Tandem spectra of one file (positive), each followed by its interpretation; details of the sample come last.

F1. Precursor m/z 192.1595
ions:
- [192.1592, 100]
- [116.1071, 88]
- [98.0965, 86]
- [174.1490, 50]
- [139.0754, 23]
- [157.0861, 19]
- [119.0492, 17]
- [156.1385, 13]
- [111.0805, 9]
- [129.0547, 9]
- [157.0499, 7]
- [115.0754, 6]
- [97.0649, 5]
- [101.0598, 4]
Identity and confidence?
Ion C9H22NO3+, likely [M+H]+ of C9H21NO3; structure open. Confidence 0.91. RT 1.0 min.
Peaks: 192.1592 C9H22NO3+ (precursor); 174.1490 C9H20NO2+ (loss of H2O); 156.1385 C9H18NO+ (loss of 2 H2O); 116.1071 C6H14NO+ (loss of C3H8O2); 115.0754 C6H11O2+ (loss of C3H11NO); 111.0805 C7H11O+ (loss of C2H11NO2); 101.0598 C5H9O2+ (loss of C4H13NO); 98.0965 C6H12N+ (loss of C3H10O3); 97.0649 C6H9O+ (loss of C3H13NO2)

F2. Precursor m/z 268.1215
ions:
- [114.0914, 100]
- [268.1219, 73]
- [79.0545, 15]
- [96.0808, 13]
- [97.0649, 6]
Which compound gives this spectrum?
C10H22NO5S+ fits the precursor and fragments; [M+H]+ of C10H21NO5S. Structure not assigned. RT 1.1 min.
Peaks: 268.1219 C10H22NO5S+ (precursor); 114.0914 C6H12NO+; 97.0649 C6H9O+; 96.0808 C6H10N+; 79.0545 C6H7+

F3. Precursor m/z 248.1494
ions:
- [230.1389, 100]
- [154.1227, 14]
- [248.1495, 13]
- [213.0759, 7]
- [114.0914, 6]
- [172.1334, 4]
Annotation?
Ion C11H22NO5+, likely [M+H]+ of C11H21NO5; structure open. Confidence 0.85. RT 1.0 min.
Peaks: 248.1495 C11H22NO5+ (precursor); 230.1389 C11H20NO4+ (loss of H2O); 172.1334 C9H18NO2+ (loss of C2H4O3); 154.1227 C9H16NO+ (loss of C2H6O4); 114.0914 C6H12NO+

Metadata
Source given for the study: environmental samples
Acquired on: Q Exactive
Study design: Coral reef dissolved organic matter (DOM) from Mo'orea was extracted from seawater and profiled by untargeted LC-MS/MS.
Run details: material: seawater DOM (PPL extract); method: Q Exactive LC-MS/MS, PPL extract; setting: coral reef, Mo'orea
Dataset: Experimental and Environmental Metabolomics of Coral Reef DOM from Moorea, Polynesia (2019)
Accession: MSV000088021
